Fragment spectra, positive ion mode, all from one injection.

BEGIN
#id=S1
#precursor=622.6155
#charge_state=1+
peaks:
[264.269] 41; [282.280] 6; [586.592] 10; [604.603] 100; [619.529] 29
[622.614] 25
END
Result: Head-group and chain ions give ceramide: Cer 18:1;O2/22:0, C40H79NO3, [M+H]+. Double-bond positions are not determined. tR 504 s.
Peak formulas, by exact mass: m/z 622.614 precursor | m/z 604.603 C40H78NO2+ loss of H2O | m/z 586.592 C40H76NO+ loss of 2 H2O | m/z 282.280 C18H36NO+ | m/z 264.269 C18H34N+

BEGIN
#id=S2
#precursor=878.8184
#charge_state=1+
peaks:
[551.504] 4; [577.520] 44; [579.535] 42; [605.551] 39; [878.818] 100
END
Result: triacylglycerol; TG 52:1; C55H104O6; [M+NH4]+. Sum composition; the individual chains are not resolved. tR 646 s.
Peak formulas, by exact mass: m/z 878.818 precursor | m/z 605.551 C39H73O4+ | m/z 579.535 C37H71O4+ | m/z 577.520 C37H69O4+ | m/z 551.504 C35H67O4+

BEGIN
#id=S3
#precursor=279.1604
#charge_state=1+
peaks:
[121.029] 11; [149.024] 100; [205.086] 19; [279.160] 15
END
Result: Likely formula C16H22O4 ([M+H]+, ion C16H23O4+). tR 491 s.
Chance of each structure for C16H22O4 [M+H]+: Octyl hydrogen phthalate, CCCCCCCCOC(=O)c1ccccc1C(=O)O, p=44% | Dibutyl phthalate, CCCCOC(=O)c1ccccc1C(=O)OCCCC, p=13% | Diisobutyl phthalate, CC(C)COC(=O)c1ccccc1C(=O)OCC(C)C, p=4% | not listed, p=39%
Peak formulas, by exact mass: m/z 279.160 precursor | m/z 205.086 C12H13O3+ loss of C4H10O | m/z 149.024 C8H5O3+ | m/z 121.029 C7H5O2+

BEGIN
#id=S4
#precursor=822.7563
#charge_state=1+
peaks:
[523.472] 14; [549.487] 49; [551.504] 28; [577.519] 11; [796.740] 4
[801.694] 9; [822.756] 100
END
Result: triacylglycerol; TG 48:1; C51H96O6; [M+NH4]+. tR 618 s.
Peak formulas, by exact mass: m/z 822.756 precursor | m/z 796.740 C49H98NO6+ loss of C2H2 | m/z 577.519 C37H69O4+ | m/z 551.504 C35H67O4+ | m/z 549.487 C35H65O4+ | m/z 523.472 C33H63O4+

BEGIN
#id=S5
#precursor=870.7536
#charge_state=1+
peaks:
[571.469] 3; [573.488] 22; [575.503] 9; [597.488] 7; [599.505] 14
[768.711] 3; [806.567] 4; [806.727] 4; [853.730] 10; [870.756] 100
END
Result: Lipid: TG 52:5 (C55H96O6, [M+NH4]+). Only the total of carbons and double bonds is known. tR 598 s.
Peak formulas, by exact mass: m/z 870.756 precursor | m/z 853.730 C55H97O6+ loss of NH3 | m/z 806.727 C50H96NO6+ loss of C5H4 | m/z 768.711 C47H94NO6+ | m/z 599.505 C39H67O4+ | m/z 597.488 C39H65O4+ | m/z 575.503 C37H67O4+ | m/z 573.488 C37H65O4+

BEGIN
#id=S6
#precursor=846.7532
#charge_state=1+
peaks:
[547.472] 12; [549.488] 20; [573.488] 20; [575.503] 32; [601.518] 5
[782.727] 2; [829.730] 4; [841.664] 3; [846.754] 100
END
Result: [M+NH4]+ of TG 50:3, C53H96O6 (rule-based lipid annotation). tR 606 s.
Peak formulas, by exact mass: m/z 846.754 precursor | m/z 829.730 C53H97O6+ loss of NH3 | m/z 782.727 C48H96NO6+ loss of C5H4 | m/z 601.518 C39H69O4+ | m/z 575.503 C37H67O4+ | m/z 573.488 C37H65O4+ | m/z 549.488 C35H65O4+ | m/z 547.472 C35H63O4+

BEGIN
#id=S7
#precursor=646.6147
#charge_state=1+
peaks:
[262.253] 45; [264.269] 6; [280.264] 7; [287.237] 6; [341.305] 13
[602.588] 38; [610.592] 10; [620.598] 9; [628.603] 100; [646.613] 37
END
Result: Likely formula C42H79NO3 ([M+H]+, ion C42H80NO3+). tR 484 s.
Peak formulas, by exact mass: m/z 646.613 precursor | m/z 628.603 C42H78NO2+ loss of H2O | m/z 620.598 C40H78NO3+ loss of C2H2 | m/z 610.592 C42H76NO+ loss of 2 H2O | m/z 602.588 C40H76NO2+ loss of C2H4O | m/z 341.305 C21H41O3+ | m/z 287.237 C20H31O+ | m/z 280.264 C18H34NO+ | m/z 264.269 C18H34N+ | m/z 262.253 C18H32N+

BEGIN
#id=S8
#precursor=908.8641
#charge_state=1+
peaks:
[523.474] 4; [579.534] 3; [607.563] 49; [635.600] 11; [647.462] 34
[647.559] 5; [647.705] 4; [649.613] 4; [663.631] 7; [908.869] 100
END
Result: [M+NH4]+ of TG 54:0, C57H110O6 (rule-based lipid annotation). tR 673 s.
Peak formulas, by exact mass: m/z 908.869 precursor | m/z 663.631 C43H83O4+ | m/z 649.613 C42H81O4+ | m/z 647.705 C45H91O+ | m/z 635.600 C41H79O4+ | m/z 607.563 C39H75O4+ | m/z 579.534 C37H71O4+ | m/z 523.474 C33H63O4+

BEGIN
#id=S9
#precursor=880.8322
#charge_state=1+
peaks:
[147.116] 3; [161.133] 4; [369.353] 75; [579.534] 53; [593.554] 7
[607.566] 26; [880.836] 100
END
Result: Lipid: TG 52:0 (C55H106O6, [M+NH4]+). tR 660 s.
Peak formulas, by exact mass: m/z 880.836 precursor | m/z 607.566 C39H75O4+ | m/z 593.554 C38H73O4+ | m/z 579.534 C37H71O4+ | m/z 369.353 C27H45+ | m/z 161.133 C12H17+ | m/z 147.116 C11H15+

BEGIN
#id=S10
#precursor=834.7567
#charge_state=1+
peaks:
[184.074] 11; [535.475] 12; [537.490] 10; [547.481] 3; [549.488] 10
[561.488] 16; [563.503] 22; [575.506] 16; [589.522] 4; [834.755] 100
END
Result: Level 3: TG 49:2 | C52H96O6 | [M+NH4]+. tR 613 s.
Peak formulas, by exact mass: m/z 834.755 precursor | m/z 589.522 C38H69O4+ | m/z 575.506 C37H67O4+ | m/z 563.503 C36H67O4+ | m/z 561.488 C36H65O4+ | m/z 549.488 C35H65O4+ | m/z 537.490 C34H65O4+ | m/z 535.475 C34H63O4+

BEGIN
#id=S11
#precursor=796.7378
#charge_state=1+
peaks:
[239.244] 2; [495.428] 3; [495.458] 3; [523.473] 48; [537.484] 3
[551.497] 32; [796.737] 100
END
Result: Lipid: TG 46:0 (C49H94O6, [M+NH4]+). tR 618 s.
Peak formulas, by exact mass: m/z 796.737 precursor | m/z 523.473 C33H63O4+

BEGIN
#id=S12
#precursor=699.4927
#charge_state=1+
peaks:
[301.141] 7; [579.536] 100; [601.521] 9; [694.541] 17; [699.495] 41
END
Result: Likely formula C37H73O8P ([M+Na]+, ion C37H73NaO8P+). Likely class: Glycerophospholipids. tR 578 s.
Peak formulas, by exact mass: m/z 699.495 precursor | m/z 601.521 C37H70NaO4+ loss of H3PO4 | m/z 579.536 C35H72NaO4+

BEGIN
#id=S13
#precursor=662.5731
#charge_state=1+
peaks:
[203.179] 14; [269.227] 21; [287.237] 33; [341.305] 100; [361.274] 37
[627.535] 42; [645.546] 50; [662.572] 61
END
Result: Fragments are those of a diacylglycerol. Mass fits DG 18:0_20:4, C41H72O5, as [M+NH4]+. tR 482 s.
Peak formulas, by exact mass: m/z 662.572 precursor | m/z 645.546 C41H73O5+ loss of NH3 | m/z 627.535 C41H71O4+ loss of H2O + NH3 | m/z 361.274 C23H37O3+ | m/z 341.305 C21H41O3+ | m/z 287.237 C20H31O+ | m/z 269.227 C20H29+ | m/z 203.179 C15H23+

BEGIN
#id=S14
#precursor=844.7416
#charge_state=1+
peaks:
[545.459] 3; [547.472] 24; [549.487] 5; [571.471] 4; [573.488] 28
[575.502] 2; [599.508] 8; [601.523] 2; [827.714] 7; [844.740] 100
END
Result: [M+NH4]+ of TG 50:4, C53H94O6 (rule-based lipid annotation). tR 595 s.
Peak formulas, by exact mass: m/z 844.740 precursor | m/z 827.714 C53H95O6+ loss of NH3 | m/z 601.523 C39H69O4+ | m/z 599.508 C39H67O4+ | m/z 575.502 C37H67O4+ | m/z 573.488 C37H65O4+ | m/z 571.471 C37H63O4+ | m/z 549.487 C35H65O4+ | m/z 547.472 C35H63O4+ | m/z 545.459 C35H61O4+

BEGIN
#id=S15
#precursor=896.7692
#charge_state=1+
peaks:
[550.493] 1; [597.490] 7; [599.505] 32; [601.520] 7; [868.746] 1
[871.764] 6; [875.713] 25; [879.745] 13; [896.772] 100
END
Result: triacylglycerol; TG 54:6; C57H98O6; [M+NH4]+. tR 602 s.
Peak formulas, by exact mass: m/z 896.772 precursor | m/z 879.745 C57H99O6+ loss of NH3 | m/z 871.764 C55H101NO6+• | m/z 868.746 C55H98NO6+ loss of C2H4 | m/z 601.520 C39H69O4+ | m/z 599.505 C39H67O4+ | m/z 597.490 C39H65O4+

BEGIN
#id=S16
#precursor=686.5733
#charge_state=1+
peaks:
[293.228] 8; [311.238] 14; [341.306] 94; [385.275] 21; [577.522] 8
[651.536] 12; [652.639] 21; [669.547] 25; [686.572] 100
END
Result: [M+NH4]+ of DG 18:0_22:6, C43H72O5 (rule-based lipid annotation). tR 474 s.
Peak formulas, by exact mass: m/z 686.572 precursor | m/z 669.547 C43H73O5+ loss of NH3 | m/z 651.536 C43H71O4+ loss of H2O + NH3 | m/z 577.522 C37H69O4+ | m/z 385.275 C25H37O3+ | m/z 341.306 C21H41O3+ | m/z 311.238 C22H31O+ | m/z 293.228 C22H29+

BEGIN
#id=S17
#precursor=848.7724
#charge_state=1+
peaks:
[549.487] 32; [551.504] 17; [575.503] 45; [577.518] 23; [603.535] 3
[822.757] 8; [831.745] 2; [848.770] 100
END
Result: triacylglycerol; TG 50:2; C53H98O6; [M+NH4]+. tR 619 s.
Peak formulas, by exact mass: m/z 848.770 precursor | m/z 831.745 C53H99O6+ loss of NH3 | m/z 822.757 C51H100NO6+ loss of C2H2 | m/z 603.535 C39H71O4+ | m/z 577.518 C37H69O4+ | m/z 575.503 C37H67O4+ | m/z 551.504 C35H67O4+ | m/z 549.487 C35H65O4+

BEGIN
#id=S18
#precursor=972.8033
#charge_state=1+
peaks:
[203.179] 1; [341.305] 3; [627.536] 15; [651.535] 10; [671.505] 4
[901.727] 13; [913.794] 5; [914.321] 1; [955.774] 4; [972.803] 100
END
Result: Ion formula C63H106NO6+; adduct and structure open. tR 614 s.
Peak formulas, by exact mass: m/z 972.803 precursor | m/z 955.774 C63H103O6+ loss of NH3 | m/z 913.794 C61H103NO4+• | m/z 901.727 C59H97O6+ loss of C4H9N | m/z 671.505 C45H67O4+ | m/z 651.535 C43H71O4+ | m/z 627.536 C41H71O4+ | m/z 341.305 C21H41O3+ | m/z 203.179 C15H23+

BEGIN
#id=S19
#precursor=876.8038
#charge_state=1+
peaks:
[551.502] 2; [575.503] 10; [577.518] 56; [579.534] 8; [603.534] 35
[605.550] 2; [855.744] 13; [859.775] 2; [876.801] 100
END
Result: [M+NH4]+ of TG 52:2, C55H102O6 (rule-based lipid annotation). Sum composition; the individual chains are not resolved. tR 634 s.
Peak formulas, by exact mass: m/z 876.801 precursor | m/z 859.775 C55H103O6+ loss of NH3 | m/z 605.550 C39H73O4+ | m/z 603.534 C39H71O4+ | m/z 579.534 C37H71O4+ | m/z 577.518 C37H69O4+ | m/z 575.503 C37H67O4+ | m/z 551.502 C35H67O4+

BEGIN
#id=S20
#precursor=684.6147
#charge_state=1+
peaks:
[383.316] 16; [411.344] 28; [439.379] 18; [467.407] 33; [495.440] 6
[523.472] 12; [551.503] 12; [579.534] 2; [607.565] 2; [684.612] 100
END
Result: triacylglycerol; TG 38:0; C41H78O6; [M+NH4]+. tR 547 s.
Peak formulas, by exact mass: m/z 684.612 precursor | m/z 607.565 C39H75O4+ loss of C2H7NO2 | m/z 579.534 C37H71O4+ | m/z 551.503 C35H67O4+ | m/z 523.472 C33H63O4+ | m/z 495.440 C31H59O4+ | m/z 467.407 C29H55O4+ | m/z 439.379 C27H51O4+ | m/z 383.316 C23H43O4+

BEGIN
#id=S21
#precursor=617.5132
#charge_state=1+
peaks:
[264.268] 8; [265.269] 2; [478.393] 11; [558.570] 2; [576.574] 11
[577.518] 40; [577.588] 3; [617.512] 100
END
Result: Ion formula probably C37H70NaO5+. tR 479 s.

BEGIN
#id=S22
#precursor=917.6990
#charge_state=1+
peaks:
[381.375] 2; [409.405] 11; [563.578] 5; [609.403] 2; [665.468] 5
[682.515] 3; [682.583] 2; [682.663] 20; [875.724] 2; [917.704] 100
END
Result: Ion formula probably C57H98KO6+. tR 616 s.
Peak formulas, by exact mass: m/z 917.704 precursor | m/z 682.663 C47H86O2+• | m/z 682.515 C43H70O6+• | m/z 563.578 C38H75O2+ | m/z 409.405 C27H53O2+ | m/z 381.375 C25H49O2+

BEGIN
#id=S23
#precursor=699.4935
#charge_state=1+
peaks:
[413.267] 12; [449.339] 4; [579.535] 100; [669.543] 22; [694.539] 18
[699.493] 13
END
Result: Likely formula C37H73O8P ([M+Na]+, ion C37H73NaO8P+). tR 495 s.
Peak formulas, by exact mass: m/z 699.493 precursor | m/z 579.535 C35H72NaO4+ | m/z 449.339 C24H50O5P+ | m/z 413.267 C19H42O7P+

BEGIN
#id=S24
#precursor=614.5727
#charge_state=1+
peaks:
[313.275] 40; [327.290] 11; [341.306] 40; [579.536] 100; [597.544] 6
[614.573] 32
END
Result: Head-group and chain ions give diacylglycerol: DG 16:0_18:0, C37H72O5, [M+NH4]+. tR 501 s.
Peak formulas, by exact mass: m/z 614.573 precursor | m/z 597.544 C37H73O5+ loss of NH3 | m/z 579.536 C37H71O4+ loss of H2O + NH3 | m/z 341.306 C21H41O3+ | m/z 327.290 C20H39O3+ | m/z 313.275 C19H37O3+

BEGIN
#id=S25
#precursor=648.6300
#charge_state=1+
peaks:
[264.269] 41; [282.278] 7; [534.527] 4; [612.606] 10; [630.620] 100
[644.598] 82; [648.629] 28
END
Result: [M+H]+ of Cer 18:1;O2/24:1, C42H81NO3 (rule-based lipid annotation). tR 507 s.
Peak formulas, by exact mass: m/z 648.629 precursor | m/z 630.620 C42H80NO2+ loss of H2O | m/z 612.606 C42H78NO+ loss of 2 H2O | m/z 534.527 C35H68NO2+ | m/z 282.278 C18H36NO+ | m/z 264.269 C18H34N+

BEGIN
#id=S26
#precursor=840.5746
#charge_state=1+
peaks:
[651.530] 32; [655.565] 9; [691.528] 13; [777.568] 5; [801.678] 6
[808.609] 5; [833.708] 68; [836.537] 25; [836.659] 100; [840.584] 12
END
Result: Fragments are those of a phosphatidylglycerol (or its isomer BMP). Mass fits PG 40:6, C46H79O10P, as [M+NH4]+. tR 475 s.
Peak formulas, by exact mass: m/z 840.584 precursor | m/z 655.565 C43H75O4+

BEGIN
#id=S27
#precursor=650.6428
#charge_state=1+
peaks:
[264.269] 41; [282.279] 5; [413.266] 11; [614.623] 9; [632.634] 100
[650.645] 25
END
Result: Head-group and chain ions give ceramide: Cer 18:1;O2/24:0, C42H83NO3, [M+H]+. Double-bond positions are not determined. tR 534 s.
Peak formulas, by exact mass: m/z 650.645 precursor | m/z 632.634 C42H82NO2+ loss of H2O | m/z 614.623 C42H80NO+ loss of 2 H2O | m/z 282.279 C18H36NO+ | m/z 264.269 C18H34N+

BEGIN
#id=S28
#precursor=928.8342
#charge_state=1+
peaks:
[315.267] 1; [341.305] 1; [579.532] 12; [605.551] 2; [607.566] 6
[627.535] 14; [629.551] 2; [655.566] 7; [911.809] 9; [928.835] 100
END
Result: Level 3: TG 56:4 | C59H106O6 | [M+NH4]+. tR 643 s.
Peak formulas, by exact mass: m/z 928.835 precursor | m/z 911.809 C59H107O6+ loss of NH3 | m/z 655.566 C43H75O4+ | m/z 629.551 C41H73O4+ | m/z 627.535 C41H71O4+ | m/z 607.566 C39H75O4+ | m/z 605.551 C39H73O4+ | m/z 579.532 C37H71O4+ | m/z 341.305 C21H41O3+ | m/z 315.267 C22H35O+

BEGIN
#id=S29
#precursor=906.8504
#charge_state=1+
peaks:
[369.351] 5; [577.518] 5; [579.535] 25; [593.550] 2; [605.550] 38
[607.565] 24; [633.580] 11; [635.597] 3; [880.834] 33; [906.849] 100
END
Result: Ion formula C57H112NO6+; adduct and structure open. tR 661 s.
Peak formulas, by exact mass: m/z 906.849 precursor | m/z 880.834 C55H110NO6+ loss of C2H2 | m/z 635.597 C41H79O4+ | m/z 633.580 C41H77O4+ | m/z 607.565 C39H75O4+ | m/z 605.550 C39H73O4+ | m/z 593.550 C38H73O4+ | m/z 579.535 C37H71O4+ | m/z 577.518 C37H69O4+ | m/z 369.351 C27H45+

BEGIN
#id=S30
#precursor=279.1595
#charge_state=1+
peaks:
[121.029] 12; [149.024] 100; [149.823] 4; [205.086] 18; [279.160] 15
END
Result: Likely formula C16H22O4 ([M+H]+, ion C16H23O4+). tR 528 s.
Chance of each structure for C16H22O4 [M+H]+: Octyl hydrogen phthalate, CCCCCCCCOC(=O)c1ccccc1C(=O)O, p=49% | Dibutyl phthalate, CCCCOC(=O)c1ccccc1C(=O)OCCCC, p=10% | Diisobutyl phthalate, CC(C)COC(=O)c1ccccc1C(=O)OCC(C)C, p=3% | not listed, p=38%
Peak formulas, by exact mass: m/z 279.160 precursor | m/z 205.086 C12H13O3+ loss of C4H10O | m/z 149.024 C8H5O3+ | m/z 121.029 C7H5O2+

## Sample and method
Run type: pooled QC
Dataset: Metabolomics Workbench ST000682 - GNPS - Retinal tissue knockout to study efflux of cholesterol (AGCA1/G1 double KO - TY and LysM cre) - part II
